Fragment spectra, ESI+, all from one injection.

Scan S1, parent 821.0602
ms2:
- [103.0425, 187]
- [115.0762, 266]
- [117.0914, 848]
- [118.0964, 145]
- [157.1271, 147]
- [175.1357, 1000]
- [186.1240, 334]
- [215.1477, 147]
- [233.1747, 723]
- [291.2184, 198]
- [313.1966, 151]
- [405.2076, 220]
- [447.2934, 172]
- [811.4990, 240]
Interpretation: No annotation. Retention time: 8.9 min.

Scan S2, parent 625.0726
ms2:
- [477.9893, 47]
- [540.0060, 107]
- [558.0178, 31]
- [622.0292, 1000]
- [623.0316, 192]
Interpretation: Not annotated. Retention time: 9.3 min.

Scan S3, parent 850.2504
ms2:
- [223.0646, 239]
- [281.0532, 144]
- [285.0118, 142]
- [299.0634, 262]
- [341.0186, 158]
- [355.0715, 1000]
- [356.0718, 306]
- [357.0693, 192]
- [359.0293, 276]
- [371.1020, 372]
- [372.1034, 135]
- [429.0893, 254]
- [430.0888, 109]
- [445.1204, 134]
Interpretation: Unknown. Retention time: 10.5 min.

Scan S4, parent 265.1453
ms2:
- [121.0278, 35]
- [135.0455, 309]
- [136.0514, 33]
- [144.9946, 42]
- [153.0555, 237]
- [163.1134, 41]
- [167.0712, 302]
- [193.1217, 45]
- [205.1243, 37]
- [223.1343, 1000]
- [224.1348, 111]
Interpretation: The ion is C15H21O4+. Confidence 1.00. Retention time: 6.3 min.
Fragment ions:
  135.0455 C8H7O2+ (loss of C7H14O2)
  153.0555 C8H9O3+ (loss of C7H12O)
  163.1134 C11H15O+ (loss of C4H6O3)
  167.0712 C9H11O3+ (loss of C6H10O)
  223.1343 C13H19O3+ (loss of C2H2O)

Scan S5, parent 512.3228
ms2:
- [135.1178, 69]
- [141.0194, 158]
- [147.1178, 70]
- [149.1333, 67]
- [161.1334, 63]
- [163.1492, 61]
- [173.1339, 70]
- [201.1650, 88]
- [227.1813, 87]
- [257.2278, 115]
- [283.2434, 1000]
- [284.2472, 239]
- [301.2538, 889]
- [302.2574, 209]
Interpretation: C27H46NO8+; most likely C27H42O8 as [M+NH4]+. No structure assigned. Class: Steroids and steroid derivatives. Confidence 0.97. Retention time: 5.3 min.
Structure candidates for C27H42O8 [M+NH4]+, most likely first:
  CC(=O)C1CCC2C3CCC4CC(OC5OC(C(=O)O)C(O)C(O)C5O)CCC4(C)C3CCC12C (in silico): 0.19
  something else: 0.81
Fragment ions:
  135.1178 C10H15+
  141.0194 C6H5O4+
  147.1178 C11H15+
  149.1333 C11H17+
  161.1334 C12H17+
  163.1492 C12H19+
  173.1339 C13H17+
  201.1650 C15H21+
  227.1813 C17H23+
  257.2278 C19H29+
  283.2434 C21H31+
  301.2538 C21H33O+

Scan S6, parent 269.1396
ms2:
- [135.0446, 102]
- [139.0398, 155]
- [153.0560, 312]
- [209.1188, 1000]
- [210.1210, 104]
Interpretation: C14H21O5+; most likely C14H20O5 as [M+H]+. No structure assigned. Confidence 0.95. Retention time: 4.8 min.
Structure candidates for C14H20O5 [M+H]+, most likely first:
  CCCCCc1oc(CCC(=O)O)c(C(=O)O)c1C: 0.58
  something else: 0.42
Fragment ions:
  135.0446 C8H7O2+ (loss of C6H14O3)
  139.0398 C7H7O3+ (loss of C7H14O2)
  153.0560 C8H9O3+ (loss of C6H12O2)
  209.1188 C12H17O3+ (loss of C2H4O2)

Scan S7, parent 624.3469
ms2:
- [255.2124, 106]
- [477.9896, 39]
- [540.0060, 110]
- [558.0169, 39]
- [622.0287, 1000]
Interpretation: Unassigned. Retention time: 5.8 min.

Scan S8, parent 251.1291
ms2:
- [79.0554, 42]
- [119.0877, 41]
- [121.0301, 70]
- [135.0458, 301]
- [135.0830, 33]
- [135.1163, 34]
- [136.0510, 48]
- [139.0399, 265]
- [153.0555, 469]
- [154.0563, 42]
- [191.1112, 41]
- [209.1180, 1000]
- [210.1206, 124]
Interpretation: The ion is C14H19O4+. Confidence 1.00. Retention time: 4.8 min.
Fragment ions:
  79.0554 C6H7+ (loss of C8H12O4)
  119.0877 C9H11+ (loss of C5H8O4)
  121.0301 C7H5O2+ (loss of C7H14O2)
  135.0458 C8H7O2+ (loss of C6H12O2)
  139.0399 C7H7O3+ (loss of C7H12O)
  153.0555 C8H9O3+ (loss of C6H10O)
  209.1180 C12H17O3+ (loss of C2H2O)

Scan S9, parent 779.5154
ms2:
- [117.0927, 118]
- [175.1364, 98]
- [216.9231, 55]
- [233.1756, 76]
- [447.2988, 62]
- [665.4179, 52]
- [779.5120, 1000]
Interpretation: No annotation. Retention time: 9.0 min.

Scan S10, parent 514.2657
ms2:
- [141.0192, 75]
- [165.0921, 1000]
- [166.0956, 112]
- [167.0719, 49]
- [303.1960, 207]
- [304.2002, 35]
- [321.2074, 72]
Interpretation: C25H40NO10+; most likely C25H36O10 as [M+NH4]+. No structure assigned. Class: Organooxygen compounds. Confidence 0.96. Retention time: 4.7 min.
Structure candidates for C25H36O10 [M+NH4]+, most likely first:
  alpha-CMBHC glucuronide, Cc1c(C)c2c(c(C)c1OC1OC(C(=O)O)C(O)C(O)C1O)CCC(C)(CCCC(C)C(=O)O)O2: 0.16
  something else: 0.84
Fragment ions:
  141.0192 C6H5O4+
  165.0921 C10H13O2+
  167.0719 C9H11O3+
  303.1960 C19H27O3+
  321.2074 C19H29O4+ (loss of C6H11NO6)

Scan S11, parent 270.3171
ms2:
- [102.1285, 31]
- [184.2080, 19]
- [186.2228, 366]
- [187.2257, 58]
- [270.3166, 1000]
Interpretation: The ion is C18H40N+. Class: Organonitrogen compounds. Confidence 1.00. Retention time: 6.2 min.
Fragment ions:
  102.1285 C6H16N+ (loss of C12H24)
  184.2080 C12H26N+ (loss of C6H14)
  186.2228 C12H28N+ (loss of C6H12)
  270.3166 precursor

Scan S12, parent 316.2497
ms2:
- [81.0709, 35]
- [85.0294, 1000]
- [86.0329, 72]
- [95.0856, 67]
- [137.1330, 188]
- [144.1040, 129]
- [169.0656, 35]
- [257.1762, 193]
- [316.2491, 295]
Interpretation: Lipid: CAR 10:0 (C17H33NO4, [M+H]+). Retention time: 4.7 min.
Fragment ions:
  85.0294 C4H5O2+
  95.0856 C7H11+
  137.1330 C10H17+ (loss of C7H17NO4)
  144.1040 C7H14NO2+ (loss of C10H20O2)
  257.1762 C14H25O4+ (loss of C3H9N)
  316.2491 precursor

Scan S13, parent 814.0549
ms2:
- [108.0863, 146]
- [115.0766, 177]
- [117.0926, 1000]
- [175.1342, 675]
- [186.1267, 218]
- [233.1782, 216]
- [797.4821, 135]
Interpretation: No annotation. Retention time: 8.7 min.

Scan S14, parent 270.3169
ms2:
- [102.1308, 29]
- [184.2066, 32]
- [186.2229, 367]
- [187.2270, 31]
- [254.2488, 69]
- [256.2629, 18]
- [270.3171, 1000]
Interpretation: The ion is C18H40N+. Class: Organonitrogen compounds. Confidence 1.00. Retention time: 12.2 min.
Fragment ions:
  184.2066 C12H26N+ (loss of C6H14)
  186.2229 C12H28N+ (loss of C6H12)
  270.3171 precursor

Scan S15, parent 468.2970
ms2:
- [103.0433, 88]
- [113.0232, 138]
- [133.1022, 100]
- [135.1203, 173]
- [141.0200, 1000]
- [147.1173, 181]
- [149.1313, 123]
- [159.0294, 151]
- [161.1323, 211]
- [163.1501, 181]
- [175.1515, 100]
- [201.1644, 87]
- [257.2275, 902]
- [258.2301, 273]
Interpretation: C25H42NO7+; most likely C25H38O7 as [M+NH4]+. No structure assigned. Confidence 0.91. Retention time: 6.1 min.
Structure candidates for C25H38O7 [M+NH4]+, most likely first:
  CC12C=CCC1C1CCC3CC(OC4OC(C(=O)O)C(O)C(O)C4O)CCC3(C)C1CC2: 0.25
  something else: 0.75
Fragment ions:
  113.0232 C5H5O3+
  133.1022 C10H13+
  141.0200 C6H5O4+
  147.1173 C11H15+
  159.0294 C6H7O5+
  161.1323 C12H17+
  163.1501 C12H19+
  201.1644 C15H21+
  257.2275 C19H29+

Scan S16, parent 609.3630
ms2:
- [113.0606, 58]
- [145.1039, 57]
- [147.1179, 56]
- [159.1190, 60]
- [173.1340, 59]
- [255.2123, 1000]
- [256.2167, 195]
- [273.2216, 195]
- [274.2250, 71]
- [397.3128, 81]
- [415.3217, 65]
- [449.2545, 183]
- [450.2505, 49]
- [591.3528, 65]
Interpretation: C33H53O10+; most likely C33H52O10 as [M+H]+. No structure assigned. Class: Steroids and steroid derivatives. Confidence 0.97. Retention time: 5.5 min.
Fragment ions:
  113.0606 C6H9O2+
  147.1179 C11H15+
  159.1190 C12H15+
  173.1340 C13H17+
  255.2123 C19H27+
  273.2216 C19H29O+
  397.3128 C27H41O2+
  415.3217 C27H43O3+ (loss of C6H10O7)
  449.2545 C25H37O7+ (loss of C8H16O3)
  591.3528 C33H51O9+ (loss of H2O)

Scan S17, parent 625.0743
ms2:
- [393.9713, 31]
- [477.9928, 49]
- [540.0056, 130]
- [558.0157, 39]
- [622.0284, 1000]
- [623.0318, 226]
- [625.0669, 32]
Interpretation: Not annotated. Retention time: 9.2 min.

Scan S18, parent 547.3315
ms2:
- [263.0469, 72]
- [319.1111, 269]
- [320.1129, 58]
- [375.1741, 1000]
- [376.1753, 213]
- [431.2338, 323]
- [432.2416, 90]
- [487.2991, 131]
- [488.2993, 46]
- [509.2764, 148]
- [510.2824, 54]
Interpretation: No annotation. Retention time: 7.8 min.

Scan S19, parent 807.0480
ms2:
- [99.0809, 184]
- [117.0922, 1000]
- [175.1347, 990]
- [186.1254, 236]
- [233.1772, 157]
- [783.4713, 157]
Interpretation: No annotation. Retention time: 8.5 min.

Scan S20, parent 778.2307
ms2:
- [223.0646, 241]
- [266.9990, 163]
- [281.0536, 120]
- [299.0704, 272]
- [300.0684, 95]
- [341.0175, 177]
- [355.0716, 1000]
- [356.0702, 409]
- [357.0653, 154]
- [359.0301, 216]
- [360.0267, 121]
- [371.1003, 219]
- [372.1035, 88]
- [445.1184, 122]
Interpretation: Not annotated. Retention time: 10.7 min.

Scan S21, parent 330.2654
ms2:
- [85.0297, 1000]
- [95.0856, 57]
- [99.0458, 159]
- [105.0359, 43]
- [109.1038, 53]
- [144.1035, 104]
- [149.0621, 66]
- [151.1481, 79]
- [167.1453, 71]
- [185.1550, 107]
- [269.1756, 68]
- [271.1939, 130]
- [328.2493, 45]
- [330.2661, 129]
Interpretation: acylcarnitine; CAR 11:0; C18H35NO4; [M+H]+. Retention time: 5.0 min.
Fragment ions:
  85.0297 C4H5O2+
  95.0856 C7H11+
  99.0458 C5H7O2+
  144.1035 C7H14NO2+ (loss of C11H22O2)
  149.0621 C9H9O2+ (loss of C9H27NO2)
  151.1481 C11H19+ (loss of C7H17NO4)
  167.1453 C11H19O+ (loss of C7H17NO3)
  185.1550 C11H21O2+ (loss of C7H15NO2)
  271.1939 C15H27O4+ (loss of C3H9N)
  330.2661 precursor

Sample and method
Organism or sample type: Homo sapiens
MS platform: maXis
Preparation in this study: Swabs extracted in 90% ethanol; samples injected in 50% MeOH with 1 uM sulfadimethoxine; C18 reversed-phase UHPLC on a Bruker maXis Impact, positive mode MS/MS.
Treatment: after probiotic supplement
Material: urine
Clinical group: pregnant
Method: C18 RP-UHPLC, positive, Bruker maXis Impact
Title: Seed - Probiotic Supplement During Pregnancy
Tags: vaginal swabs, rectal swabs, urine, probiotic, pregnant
